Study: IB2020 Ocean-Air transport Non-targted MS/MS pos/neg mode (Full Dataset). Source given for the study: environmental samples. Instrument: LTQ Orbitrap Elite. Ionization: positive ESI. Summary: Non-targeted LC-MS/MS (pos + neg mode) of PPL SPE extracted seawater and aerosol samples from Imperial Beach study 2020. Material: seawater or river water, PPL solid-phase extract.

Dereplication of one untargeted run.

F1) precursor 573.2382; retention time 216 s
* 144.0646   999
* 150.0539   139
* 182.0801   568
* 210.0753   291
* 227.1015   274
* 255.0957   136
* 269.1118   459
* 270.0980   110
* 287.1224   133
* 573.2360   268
Ion formula C24H37N4O12+; adduct and structure open. Likely class: Carboxylic acids and derivatives.
Assigned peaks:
573.2360 C24H37N4O12+ (precursor)
287.1224 C12H19N2O6+
270.0980 C15H14N2O3+•
269.1118 C12H17N2O5+
255.0957 C11H15N2O5+
227.1015 C10H15N2O4+
210.0753 C10H12NO4+
182.0801 C9H12NO3+
150.0539 C8H8NO2+
144.0646 C6H10NO3+

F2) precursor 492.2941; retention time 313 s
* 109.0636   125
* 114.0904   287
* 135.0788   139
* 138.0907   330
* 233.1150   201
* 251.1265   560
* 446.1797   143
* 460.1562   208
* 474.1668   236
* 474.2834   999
Ion formula C27H42NO7+; adduct and structure open.
Assigned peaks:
474.2834 C27H40NO6+ loss of H2O
251.1265 C14H19O4+
233.1150 C14H17O3+
138.0907 C8H12NO+
135.0788 C9H11O+
114.0904 C6H12NO+
109.0636 C7H9O+

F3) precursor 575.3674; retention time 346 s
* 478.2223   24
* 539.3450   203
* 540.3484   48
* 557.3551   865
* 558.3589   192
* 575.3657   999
Tentative composition C32H51N2O7+.
Assigned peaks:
575.3657 C32H51N2O7+ (precursor)
557.3551 C32H49N2O6+ loss of H2O
539.3450 C32H47N2O5+ loss of 2 H2O

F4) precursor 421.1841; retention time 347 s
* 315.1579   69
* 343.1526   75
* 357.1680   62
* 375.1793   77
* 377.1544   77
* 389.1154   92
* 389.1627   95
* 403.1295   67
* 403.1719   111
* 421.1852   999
Ion formula C22H29O8+; adduct and structure open.
Assigned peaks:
421.1852 C22H29O8+ (precursor)
403.1719 C22H27O7+ loss of H2O
357.1680 C21H25O5+ loss of CH2O2 + H2O
343.1526 C20H23O5+ loss of C2H6O3
315.1579 C19H23O4+ loss of C3H6O4

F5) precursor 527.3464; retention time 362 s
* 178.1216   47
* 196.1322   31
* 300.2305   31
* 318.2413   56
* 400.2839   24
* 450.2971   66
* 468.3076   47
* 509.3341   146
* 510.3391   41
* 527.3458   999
Ion formula C31H47N2O5+; adduct and structure open.
Assigned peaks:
527.3458 C31H47N2O5+ (precursor)
509.3341 C31H45N2O4+ loss of H2O
468.3076 C29H42NO4+ loss of C2H5NO
450.2971 C29H40NO3+ loss of C2H7NO2
400.2839 C28H36N2+•
318.2413 C20H32NO2+
300.2305 C20H30NO+
196.1322 C11H18NO2+
178.1216 C11H16NO+
